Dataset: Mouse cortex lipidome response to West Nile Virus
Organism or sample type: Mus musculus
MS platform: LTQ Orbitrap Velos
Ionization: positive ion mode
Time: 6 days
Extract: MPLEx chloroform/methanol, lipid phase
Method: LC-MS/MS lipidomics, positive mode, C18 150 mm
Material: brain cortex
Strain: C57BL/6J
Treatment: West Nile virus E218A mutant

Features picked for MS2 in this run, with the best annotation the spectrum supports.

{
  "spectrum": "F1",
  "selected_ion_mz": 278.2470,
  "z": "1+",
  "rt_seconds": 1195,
  "peaks": [[95.086, 18, "C7H11+ (C11H21NO lost)"], [107.086, 6, "C8H11+ (C10H21NO lost)"], [109.101, 17, "C8H13+ (C10H19NO lost)"], [121.101, 10, "C9H13+ (C9H19NO lost)"], [123.117, 15, "C9H15+ (C9H17NO lost)"], [135.117, 10, "C10H15+ (C8H17NO lost)"], [137.132, 11, "C10H17+ (C8H15NO lost)"], [145.101, 6, "C11H13+ (C7H19NO lost)"], [147.117, 6, "C11H15+ (C7H17NO lost)"], [149.132, 11, "C11H17+ (C7H15NO lost)"], [151.148, 6, "C11H19+ (C7H13NO lost)"], [159.117, 5], [161.132, 6, "C12H17+ (C6H15NO lost)"], [163.148, 15, "C12H19+ (C6H13NO lost)"], [173.132, 9], [177.164, 11, "C13H21+ (C5H11NO lost)"], [187.148, 7], [219.211, 5, "C16H27+ (C2H5NO lost)"], [233.226, 6, "C17H29+ (CH3NO lost)"], [243.211, 44, "C18H27+ (H2O + NH3 lost)"], [261.221, 92, "C18H29O+ (NH3 lost)"], [278.248, 100, "precursor"]]
}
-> Composition C18H32NO+; not identified further.

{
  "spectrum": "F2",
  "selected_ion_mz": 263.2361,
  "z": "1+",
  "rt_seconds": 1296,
  "peaks": [[93.070, 2, "C7H9+ (C11H22O lost)"], [95.086, 12, "C7H11+ (C11H20O lost)"], [99.081, 1, "C6H11O+ (C12H20 lost)"], [107.086, 2, "C8H11+ (C10H20O lost)"], [109.101, 13, "C8H13+ (C10H18O lost)"], [113.096, 1, "C7H13O+ (C11H18 lost)"], [119.086, 2, "C9H11+ (C9H20O lost)"], [121.101, 4, "C9H13+ (C9H18O lost)"], [123.117, 9, "C9H15+ (C9H16O lost)"], [133.101, 4, "C10H13+ (C8H18O lost)"], [135.117, 3, "C10H15+ (C8H16O lost)"], [137.132, 5, "C10H17+ (C8H14O lost)"], [147.117, 4, "C11H15+ (C7H16O lost)"], [149.132, 4, "C11H17+ (C7H14O lost)"], [151.148, 3, "C11H19+ (C7H12O lost)"], [161.132, 4, "C12H17+ (C6H14O lost)"], [163.148, 4, "C12H19+ (C6H12O lost)"], [165.164, 4, "C12H21+ (C6H10O lost)"], [175.148, 3, "C13H19+ (C5H12O lost)"], [189.164, 2, "C14H21+ (C4H10O lost)"], [245.226, 21, "C18H29+ (H2O lost)"], [263.237, 100, "precursor"]]
}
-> Composition C18H31O+; not identified further. Class: Fatty Acyls.

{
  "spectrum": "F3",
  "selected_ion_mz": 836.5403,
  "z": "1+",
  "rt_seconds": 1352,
  "peaks": [[91.054, 5, "C7H7+"], [93.070, 7, "C7H9+"], [95.085, 5, "C7H11+"], [105.070, 6, "C8H9+"], [107.085, 4], [109.101, 6, "C8H13+"], [117.069, 6, "C9H9+"], [119.085, 8, "C9H11+"], [121.101, 5, "C9H13+"], [123.117, 4], [131.085, 8, "C10H11+"], [145.101, 5, "C11H13+"], [152.056, 4, "C4H10NO5+"], [184.073, 100], [207.996, 6], [341.304, 22, "C21H41O3+"], [385.275, 4, "C25H37O3+"], [525.159, 6], [651.533, 48], [653.457, 4], [695.485, 5], [738.570, 5]]
}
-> Lipid: PS 40:6 (C46H78NO10P, [M+H]+).

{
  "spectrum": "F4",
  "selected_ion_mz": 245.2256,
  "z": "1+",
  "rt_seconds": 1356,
  "peaks": [[91.054, 3, "C7H7+ (C11H22 lost)"], [93.070, 3, "C7H9+ (C11H20 lost)"], [95.086, 5, "C7H11+ (C11H18 lost)"], [105.070, 4, "C8H9+ (C10H20 lost)"], [107.086, 4, "C8H11+ (C10H18 lost)"], [109.101, 4, "C8H13+ (C10H16 lost)"], [119.085, 8, "C9H11+ (C9H18 lost)"], [121.101, 7, "C9H13+ (C9H16 lost)"], [123.117, 3, "C9H15+ (C9H14 lost)"], [133.101, 14, "C10H13+ (C8H16 lost)"], [135.117, 5, "C10H15+ (C8H14 lost)"], [137.132, 2, "C10H17+ (C8H12 lost)"], [147.117, 14, "C11H15+ (C7H14 lost)"], [149.132, 5, "C11H17+ (C7H12 lost)"], [161.132, 16, "C12H17+ (C6H12 lost)"], [163.148, 8, "C12H19+ (C6H10 lost)"], [175.148, 12, "C13H19+ (C5H10 lost)"], [177.164, 2, "C13H21+ (C5H8 lost)"], [189.164, 7, "C14H21+ (C4H8 lost)"], [203.179, 3, "C15H23+ (C3H6 lost)"], [217.195, 2, "C16H25+ (C2H4 lost)"], [245.226, 100, "precursor"]]
}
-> Composition C18H29+; not identified further. May be an in-source fragment.

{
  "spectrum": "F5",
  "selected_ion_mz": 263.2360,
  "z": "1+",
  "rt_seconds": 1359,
  "peaks": [[93.070, 2, "C7H9+ (C11H22O lost)"], [95.086, 12, "C7H11+ (C11H20O lost)"], [97.101, 1, "C7H13+ (C11H18O lost)"], [107.086, 2, "C8H11+ (C10H20O lost)"], [109.101, 12, "C8H13+ (C10H18O lost)"], [119.085, 2, "C9H11+ (C9H20O lost)"], [121.101, 4, "C9H13+ (C9H18O lost)"], [123.117, 8, "C9H15+ (C9H16O lost)"], [133.101, 4, "C10H13+ (C8H18O lost)"], [135.117, 4, "C10H15+ (C8H16O lost)"], [137.132, 4, "C10H17+ (C8H14O lost)"], [147.117, 3, "C11H15+ (C7H16O lost)"], [149.132, 4, "C11H17+ (C7H14O lost)"], [151.148, 3, "C11H19+ (C7H12O lost)"], [161.132, 3, "C12H17+ (C6H14O lost)"], [163.148, 3, "C12H19+ (C6H12O lost)"], [165.164, 3, "C12H21+ (C6H10O lost)"], [175.148, 3, "C13H19+ (C5H12O lost)"], [179.179, 1, "C13H23+ (C5H8O lost)"], [189.164, 2, "C14H21+ (C4H10O lost)"], [245.226, 21, "C18H29+ (H2O lost)"], [263.237, 100, "precursor"]]
}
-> Composition C18H31O+; not identified further. Class: Fatty Acyls.

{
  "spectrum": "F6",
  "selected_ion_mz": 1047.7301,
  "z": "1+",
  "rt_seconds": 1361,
  "peaks": [[104.107, 72, "C5H14NO+"], [184.073, 100, "C5H15NO4P+"], [258.110, 3], [341.303, 2], [506.360, 16, "C26H53NO6P+"], [524.370, 78]]
}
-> Composition C52H109N2O14P2+; not identified further. Class: Glycerophospholipids.

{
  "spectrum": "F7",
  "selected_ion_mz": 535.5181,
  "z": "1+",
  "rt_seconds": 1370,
  "peaks": [[95.926, 6], [104.107, 100, "C5H14NO+"], [110.886, 6], [189.159, 6, "C9H21N2O2+"], [240.097, 9], [256.263, 51, "C16H34NO+"], [257.266, 9], [258.165, 6], [280.264, 48, "C18H34NO+"], [341.308, 16], [374.939, 6], [394.048, 6], [419.918, 6], [451.881, 6], [460.462, 7], [480.217, 6], [490.318, 20], [506.359, 56], [507.371, 10], [508.323, 10], [526.151, 6]]
}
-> Composition C34H67N2O2+; not identified further.
Candidates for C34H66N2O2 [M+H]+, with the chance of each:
N-[(E)-2-(hexadecanoylamino)ethenyl]hexadecanamide, CCCCCCCCCCCCCCCC(=O)NC=CNC(=O)CCCCCCCCCCCCCCC 14%
C=C(NC(=O)CCCCCCCCCCCCCCC)NC(=O)CCCCCCCCCCCCCCC (in silico) 4%
something else 82%

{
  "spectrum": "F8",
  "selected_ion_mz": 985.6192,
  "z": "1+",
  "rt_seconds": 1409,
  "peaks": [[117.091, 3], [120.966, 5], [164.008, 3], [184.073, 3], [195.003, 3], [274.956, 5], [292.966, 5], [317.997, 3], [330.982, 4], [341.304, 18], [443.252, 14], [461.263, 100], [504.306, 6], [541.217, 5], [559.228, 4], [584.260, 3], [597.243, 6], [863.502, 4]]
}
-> Composition C46H96N2NaO14P2+; not identified further.

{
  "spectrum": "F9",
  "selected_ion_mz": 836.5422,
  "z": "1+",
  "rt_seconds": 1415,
  "peaks": [[91.054, 6, "C7H7+"], [93.070, 5, "C7H9+"], [95.086, 8, "C7H11+"], [105.070, 4], [109.101, 5, "C8H13+"], [119.085, 5, "C9H11+"], [123.117, 3], [129.070, 3], [131.085, 6, "C10H11+"], [133.102, 3], [145.102, 5, "C11H13+"], [159.117, 3], [161.132, 3], [184.073, 100], [185.077, 5], [341.304, 24, "C21H41O3+"], [354.295, 4], [651.533, 37], [653.450, 3], [677.476, 5], [695.488, 13], [738.565, 3]]
}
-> Lipid: PS 40:6 (C46H78NO10P, [M+H]+). Sum composition; the individual chains are not resolved.

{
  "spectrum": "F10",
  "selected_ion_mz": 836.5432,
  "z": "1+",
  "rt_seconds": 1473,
  "peaks": [[93.070, 2], [95.085, 3], [184.073, 100, "C5H15NO4P+"], [207.998, 3], [341.305, 10, "C21H41O3+"], [651.390, 2], [651.535, 13, "C43H71O4+ (C3H8NO6P lost)"], [677.477, 4], [695.487, 7]]
}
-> [M+H]+ of PS 40:6, C46H78NO10P.

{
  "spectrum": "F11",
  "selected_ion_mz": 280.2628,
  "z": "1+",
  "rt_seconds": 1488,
  "peaks": [[95.086, 7, "C7H11+ (C11H23NO lost)"], [109.101, 7, "C8H13+ (C10H21NO lost)"], [114.091, 5, "C6H12NO+ (C12H22 lost)"], [121.101, 4, "C9H13+ (C9H21NO lost)"], [123.117, 6, "C9H15+ (C9H19NO lost)"], [128.107, 5, "C7H14NO+ (C11H20 lost)"], [135.117, 4, "C10H15+ (C8H19NO lost)"], [137.132, 4, "C10H17+ (C8H17NO lost)"], [142.122, 4, "C8H16NO+ (C10H18 lost)"], [147.117, 4, "C11H15+ (C7H19NO lost)"], [149.132, 5, "C11H17+ (C7H17NO lost)"], [151.148, 4, "C11H19+ (C7H15NO lost)"], [156.138, 4, "C9H18NO+ (C9H16 lost)"], [161.132, 4], [163.148, 4, "C12H19+ (C6H15NO lost)"], [165.164, 6, "C12H21+ (C6H13NO lost)"], [175.148, 4], [179.179, 5, "C13H23+ (C5H11NO lost)"], [184.169, 4, "C11H22NO+ (C7H12 lost)"], [245.226, 41, "C18H29+ (H2O + NH3 lost)"], [263.237, 63, "C18H31O+ (NH3 lost)"], [280.263, 100, "precursor"]]
}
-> Composition C18H34NO+; not identified further.

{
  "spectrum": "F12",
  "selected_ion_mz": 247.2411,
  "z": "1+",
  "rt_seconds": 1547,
  "peaks": [[93.070, 3, "C7H9+ (C11H22 lost)"], [95.086, 6, "C7H11+ (C11H20 lost)"], [97.101, 1, "C7H13+ (C11H18 lost)"], [107.086, 6, "C8H11+ (C10H20 lost)"], [109.101, 5, "C8H13+ (C10H18 lost)"], [111.117, 1], [121.101, 14, "C9H13+ (C9H18 lost)"], [123.117, 3, "C9H15+ (C9H16 lost)"], [135.117, 21, "C10H15+ (C8H16 lost)"], [137.132, 2, "C10H17+ (C8H14 lost)"], [149.132, 17, "C11H17+ (C7H14 lost)"], [151.148, 2, "C11H19+ (C7H12 lost)"], [163.148, 11, "C12H19+ (C6H12 lost)"], [165.164, 3, "C12H21+ (C6H10 lost)"], [177.164, 7, "C13H21+ (C5H10 lost)"], [179.180, 1, "C13H23+ (C5H8 lost)"], [191.179, 6, "C14H23+ (C4H8 lost)"], [205.195, 2, "C15H25+ (C3H6 lost)"], [219.211, 1], [247.242, 100, "precursor"]]
}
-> Composition C18H31+; not identified further.

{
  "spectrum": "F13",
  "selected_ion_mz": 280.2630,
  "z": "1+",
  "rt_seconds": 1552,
  "peaks": [[95.086, 9, "C7H11+ (C11H23NO lost)"], [109.101, 9, "C8H13+ (C10H21NO lost)"], [114.091, 5, "C6H12NO+ (C12H22 lost)"], [121.101, 4, "C9H13+ (C9H21NO lost)"], [123.117, 6, "C9H15+ (C9H19NO lost)"], [128.107, 5, "C7H14NO+ (C11H20 lost)"], [133.101, 4, "C10H13+ (C8H21NO lost)"], [135.117, 5, "C10H15+ (C8H19NO lost)"], [137.133, 4, "C10H17+ (C8H17NO lost)"], [142.123, 4, "C8H16NO+ (C10H18 lost)"], [147.117, 4, "C11H15+ (C7H19NO lost)"], [149.133, 6, "C11H17+ (C7H17NO lost)"], [151.148, 4, "C11H19+ (C7H15NO lost)"], [156.138, 4, "C9H18NO+ (C9H16 lost)"], [161.132, 5], [163.148, 5, "C12H19+ (C6H15NO lost)"], [165.164, 6, "C12H21+ (C6H13NO lost)"], [175.148, 4], [179.179, 5, "C13H23+ (C5H11NO lost)"], [245.226, 42, "C18H29+ (H2O + NH3 lost)"], [263.237, 66, "C18H31O+ (NH3 lost)"], [280.263, 100, "precursor"]]
}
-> Composition C18H34NO+; not identified further. Class: Fatty Acyls.

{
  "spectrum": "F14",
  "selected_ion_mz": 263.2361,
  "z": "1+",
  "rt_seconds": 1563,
  "peaks": [[93.070, 2, "C7H9+ (C11H22O lost)"], [95.086, 14, "C7H11+ (C11H20O lost)"], [97.101, 1, "C7H13+ (C11H18O lost)"], [107.086, 2, "C8H11+ (C10H20O lost)"], [109.101, 14, "C8H13+ (C10H18O lost)"], [113.096, 2, "C7H13O+ (C11H18 lost)"], [119.086, 2, "C9H11+ (C9H20O lost)"], [121.101, 4, "C9H13+ (C9H18O lost)"], [123.117, 10, "C9H15+ (C9H16O lost)"], [133.101, 4, "C10H13+ (C8H18O lost)"], [135.117, 4, "C10H15+ (C8H16O lost)"], [137.133, 5, "C10H17+ (C8H14O lost)"], [147.117, 3, "C11H15+ (C7H16O lost)"], [149.133, 4, "C11H17+ (C7H14O lost)"], [151.148, 3, "C11H19+ (C7H12O lost)"], [161.132, 4, "C12H17+ (C6H14O lost)"], [163.148, 4, "C12H19+ (C6H12O lost)"], [165.164, 4, "C12H21+ (C6H10O lost)"], [175.148, 4, "C13H19+ (C5H12O lost)"], [189.164, 2, "C14H21+ (C4H10O lost)"], [245.226, 22, "C18H29+ (H2O lost)"], [263.237, 100, "precursor"]]
}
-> Composition C18H31O+; not identified further. Class: Fatty Acyls.

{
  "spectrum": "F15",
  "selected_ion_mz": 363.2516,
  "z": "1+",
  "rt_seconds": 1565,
  "peaks": [[95.086, 12, "C7H11+"], [97.102, 3], [107.085, 5, "C8H11+"], [109.101, 18, "C8H13+"], [121.101, 7, "C9H13+"], [123.117, 8, "C9H15+"], [135.117, 7, "C10H15+"], [137.133, 3], [149.023, 100, "C8H5O3+"], [149.132, 15, "C11H17+"], [155.086, 7, "C12H11+"], [157.101, 97, "C12H13+"], [159.117, 71, "C12H15+"], [171.116, 7, "C13H15+ (C9H20O4 lost)"], [173.133, 3], [183.116, 4], [197.132, 5, "C15H17+ (C7H18O4 lost)"], [199.149, 3], [208.206, 8], [211.148, 6], [222.085, 21], [281.225, 3]]
}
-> Likely formula C22H34O4 ([M+H]+, ion C22H35O4+).

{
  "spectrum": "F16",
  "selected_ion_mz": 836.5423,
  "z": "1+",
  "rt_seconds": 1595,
  "peaks": [[93.070, 2], [95.085, 3], [105.070, 2], [119.085, 2], [125.000, 2], [131.085, 3], [184.073, 100, "C5H15NO4P+"], [207.998, 3], [341.304, 13, "C21H41O3+"], [629.405, 3], [651.391, 5], [651.534, 18], [653.473, 6, "C34H70O9P+ (C12H9NO lost)"], [659.463, 4], [677.473, 9, "C36H70O9P+ (C10H9NO lost)"], [695.484, 21, "C36H72O10P+ (C10H7N lost)"], [713.494, 4], [749.356, 4], [749.496, 3], [775.450, 6], [793.459, 6]]
}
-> [M+H]+ of PS 40:6, C46H78NO10P.

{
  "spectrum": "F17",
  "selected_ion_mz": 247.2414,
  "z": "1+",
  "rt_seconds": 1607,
  "peaks": [[93.070, 3, "C7H9+ (C11H22 lost)"], [95.086, 6, "C7H11+ (C11H20 lost)"], [97.101, 1, "C7H13+ (C11H18 lost)"], [107.086, 6, "C8H11+ (C10H20 lost)"], [109.101, 5, "C8H13+ (C10H18 lost)"], [111.117, 1], [121.101, 13, "C9H13+ (C9H18 lost)"], [123.117, 2, "C9H15+ (C9H16 lost)"], [135.117, 20, "C10H15+ (C8H16 lost)"], [137.132, 2, "C10H17+ (C8H14 lost)"], [149.133, 16, "C11H17+ (C7H14 lost)"], [151.148, 2, "C11H19+ (C7H12 lost)"], [163.148, 10, "C12H19+ (C6H12 lost)"], [165.164, 3, "C12H21+ (C6H10 lost)"], [177.164, 7, "C13H21+ (C5H10 lost)"], [179.179, 1], [191.179, 6, "C14H23+ (C4H8 lost)"], [205.195, 2, "C15H25+ (C3H6 lost)"], [219.211, 1], [247.242, 100, "precursor"]]
}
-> Composition C18H31+; not identified further.

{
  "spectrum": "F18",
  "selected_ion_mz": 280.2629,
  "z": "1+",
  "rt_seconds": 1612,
  "peaks": [[95.086, 5, "C7H11+ (C11H23NO lost)"], [109.101, 5, "C8H13+ (C10H21NO lost)"], [114.091, 3, "C6H12NO+ (C12H22 lost)"], [121.101, 2, "C9H13+ (C9H21NO lost)"], [123.117, 4, "C9H15+ (C9H19NO lost)"], [128.107, 3, "C7H14NO+ (C11H20 lost)"], [133.101, 2, "C10H13+ (C8H21NO lost)"], [135.117, 3, "C10H15+ (C8H19NO lost)"], [137.132, 2, "C10H17+ (C8H17NO lost)"], [142.122, 3, "C8H16NO+ (C10H18 lost)"], [147.117, 2, "C11H15+ (C7H19NO lost)"], [149.132, 4, "C11H17+ (C7H17NO lost)"], [151.148, 3, "C11H19+ (C7H15NO lost)"], [161.132, 3], [163.148, 3, "C12H19+ (C6H15NO lost)"], [165.164, 4, "C12H21+ (C6H13NO lost)"], [175.148, 2], [179.179, 4, "C13H23+ (C5H11NO lost)"], [184.169, 2, "C11H22NO+ (C7H12 lost)"], [245.226, 25, "C18H29+ (H2O + NH3 lost)"], [263.237, 40, "C18H31O+ (NH3 lost)"], [280.263, 100, "precursor"]]
}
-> Composition C18H34NO+; not identified further. Class: Fatty Acyls.

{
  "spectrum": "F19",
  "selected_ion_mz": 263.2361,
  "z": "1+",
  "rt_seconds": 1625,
  "peaks": [[93.070, 1, "C7H9+ (C11H22O lost)"], [95.086, 11, "C7H11+ (C11H20O lost)"], [99.080, 1, "C6H11O+ (C12H20 lost)"], [107.086, 2, "C8H11+ (C10H20O lost)"], [109.101, 11, "C8H13+ (C10H18O lost)"], [113.096, 1, "C7H13O+ (C11H18 lost)"], [119.086, 2, "C9H11+ (C9H20O lost)"], [121.101, 4, "C9H13+ (C9H18O lost)"], [123.117, 8, "C9H15+ (C9H16O lost)"], [133.101, 3, "C10H13+ (C8H18O lost)"], [135.117, 4, "C10H15+ (C8H16O lost)"], [137.132, 4, "C10H17+ (C8H14O lost)"], [147.117, 3, "C11H15+ (C7H16O lost)"], [149.132, 3, "C11H17+ (C7H14O lost)"], [151.148, 3, "C11H19+ (C7H12O lost)"], [161.132, 3, "C12H17+ (C6H14O lost)"], [163.148, 3, "C12H19+ (C6H12O lost)"], [165.164, 3, "C12H21+ (C6H10O lost)"], [175.148, 3, "C13H19+ (C5H12O lost)"], [189.164, 2, "C14H21+ (C4H10O lost)"], [245.226, 20, "C18H29+ (H2O lost)"], [263.237, 100, "precursor"]]
}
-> Composition C18H31O+; not identified further.

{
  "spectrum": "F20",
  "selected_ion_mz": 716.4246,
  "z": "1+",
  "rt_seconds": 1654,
  "peaks": [[97.065, 9, "C6H9O+"], [101.060, 6, "C5H9O2+"], [115.075, 35, "C6H11O2+"], [117.091, 38, "C6H13O2+"], [133.086, 7], [135.080, 17, "C9H11O+"], [149.096, 18, "C10H13O+"], [151.075, 46, "C9H11O2+"], [157.122, 9, "C9H17O2+"], [175.133, 22, "C9H19O3+"], [184.073, 74, "C5H15NO4P+"], [191.143, 100, "C13H19O+"], [207.137, 35, "C13H19O2+"], [220.177, 8], [341.305, 15, "C21H41O3+"], [416.209, 5], [421.824, 5], [572.758, 5], [657.421, 16], [669.181, 6], [671.502, 5], [716.416, 5]]
}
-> phosphatidylcholine; PC 32:9; C40H62NO8P; [M+H]+.

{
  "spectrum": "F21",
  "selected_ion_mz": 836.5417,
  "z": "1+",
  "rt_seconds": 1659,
  "peaks": [[93.070, 2], [95.086, 4, "C7H11+"], [105.070, 3], [117.070, 3], [119.085, 2], [125.000, 3], [131.085, 3], [133.101, 3], [145.101, 3], [184.073, 100, "C5H15NO4P+"], [207.998, 5], [219.174, 6, "C15H23O+"], [339.290, 4], [341.304, 12, "C21H41O3+"], [651.535, 18], [653.474, 7, "C34H70O9P+ (C12H9NO lost)"], [677.471, 5, "C43H66O4P+ (C3H13NO6 lost)"], [695.485, 17, "C36H72O10P+ (C10H7N lost)"], [749.372, 2], [749.503, 5], [775.446, 2], [793.459, 5]]
}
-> [M+H]+ of PS 40:6, C46H78NO10P.

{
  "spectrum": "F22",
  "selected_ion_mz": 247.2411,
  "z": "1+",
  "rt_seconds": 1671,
  "peaks": [[93.070, 3, "C7H9+ (C11H22 lost)"], [95.086, 6, "C7H11+ (C11H20 lost)"], [97.101, 1, "C7H13+ (C11H18 lost)"], [107.086, 5, "C8H11+ (C10H20 lost)"], [109.101, 5, "C8H13+ (C10H18 lost)"], [111.117, 1], [121.101, 13, "C9H13+ (C9H18 lost)"], [123.117, 2, "C9H15+ (C9H16 lost)"], [135.117, 20, "C10H15+ (C8H16 lost)"], [137.132, 1, "C10H17+ (C8H14 lost)"], [149.132, 16, "C11H17+ (C7H14 lost)"], [151.148, 2, "C11H19+ (C7H12 lost)"], [163.148, 10, "C12H19+ (C6H12 lost)"], [165.164, 3, "C12H21+ (C6H10 lost)"], [177.164, 7, "C13H21+ (C5H10 lost)"], [179.179, 1, "C13H23+ (C5H8 lost)"], [191.179, 5, "C14H23+ (C4H8 lost)"], [205.195, 2, "C15H25+ (C3H6 lost)"], [219.210, 1], [247.242, 100, "precursor"]]
}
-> Composition C18H31+; not identified further.

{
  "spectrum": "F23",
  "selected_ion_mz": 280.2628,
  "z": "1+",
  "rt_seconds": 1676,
  "peaks": [[95.086, 8, "C7H11+ (C11H23NO lost)"], [97.101, 4, "C7H13+ (C11H21NO lost)"], [109.101, 9, "C8H13+ (C10H21NO lost)"], [114.091, 5, "C6H12NO+ (C12H22 lost)"], [121.101, 4, "C9H13+ (C9H21NO lost)"], [123.117, 6, "C9H15+ (C9H19NO lost)"], [128.107, 5, "C7H14NO+ (C11H20 lost)"], [133.101, 4, "C10H13+ (C8H21NO lost)"], [135.117, 5, "C10H15+ (C8H19NO lost)"], [137.132, 4, "C10H17+ (C8H17NO lost)"], [142.123, 4, "C8H16NO+ (C10H18 lost)"], [149.132, 6, "C11H17+ (C7H17NO lost)"], [151.148, 5, "C11H19+ (C7H15NO lost)"], [161.132, 4], [163.148, 5, "C12H19+ (C6H15NO lost)"], [165.164, 7, "C12H21+ (C6H13NO lost)"], [175.148, 4], [179.179, 6, "C13H23+ (C5H11NO lost)"], [184.170, 4, "C11H22NO+ (C7H12 lost)"], [245.226, 43, "C18H29+ (H2O + NH3 lost)"], [263.237, 68, "C18H31O+ (NH3 lost)"], [280.263, 100, "precursor"]]
}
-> Composition C18H34NO+; not identified further. Class: Fatty Acyls.

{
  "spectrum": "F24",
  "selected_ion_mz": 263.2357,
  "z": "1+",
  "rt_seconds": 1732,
  "peaks": [[93.070, 1, "C7H9+ (C11H22O lost)"], [95.086, 7, "C7H11+ (C11H20O lost)"], [99.081, 1, "C6H11O+ (C12H20 lost)"], [107.086, 1, "C8H11+ (C10H20O lost)"], [109.101, 7, "C8H13+ (C10H18O lost)"], [119.085, 1, "C9H11+ (C9H20O lost)"], [121.101, 3, "C9H13+ (C9H18O lost)"], [123.117, 5, "C9H15+ (C9H16O lost)"], [133.101, 2, "C10H13+ (C8H18O lost)"], [135.117, 2, "C10H15+ (C8H16O lost)"], [137.132, 3, "C10H17+ (C8H14O lost)"], [147.117, 2, "C11H15+ (C7H16O lost)"], [149.132, 3, "C11H17+ (C7H14O lost)"], [151.148, 2, "C11H19+ (C7H12O lost)"], [161.132, 2, "C12H17+ (C6H14O lost)"], [163.148, 2, "C12H19+ (C6H12O lost)"], [165.164, 2, "C12H21+ (C6H10O lost)"], [175.148, 2, "C13H19+ (C5H12O lost)"], [179.179, 1, "C13H23+ (C5H8O lost)"], [189.164, 2, "C14H21+ (C4H10O lost)"], [245.226, 15, "C18H29+ (H2O lost)"], [263.237, 100, "precursor"]]
}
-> Composition C18H31O+; not identified further.

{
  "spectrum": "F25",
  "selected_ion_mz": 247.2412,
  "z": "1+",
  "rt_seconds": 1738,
  "peaks": [[93.070, 4, "C7H9+ (C11H22 lost)"], [95.086, 6, "C7H11+ (C11H20 lost)"], [97.101, 1, "C7H13+ (C11H18 lost)"], [107.085, 5, "C8H11+ (C10H20 lost)"], [109.101, 5, "C8H13+ (C10H18 lost)"], [111.117, 1], [121.101, 13, "C9H13+ (C9H18 lost)"], [123.117, 3, "C9H15+ (C9H16 lost)"], [135.117, 20, "C10H15+ (C8H16 lost)"], [137.132, 2, "C10H17+ (C8H14 lost)"], [149.132, 16, "C11H17+ (C7H14 lost)"], [151.148, 2, "C11H19+ (C7H12 lost)"], [163.148, 10, "C12H19+ (C6H12 lost)"], [165.163, 2, "C12H21+ (C6H10 lost)"], [177.164, 7, "C13H21+ (C5H10 lost)"], [179.179, 1, "C13H23+ (C5H8 lost)"], [191.179, 6, "C14H23+ (C4H8 lost)"], [205.195, 2, "C15H25+ (C3H6 lost)"], [219.210, 1], [247.242, 100, "precursor"]]
}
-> Composition C18H31+; not identified further.
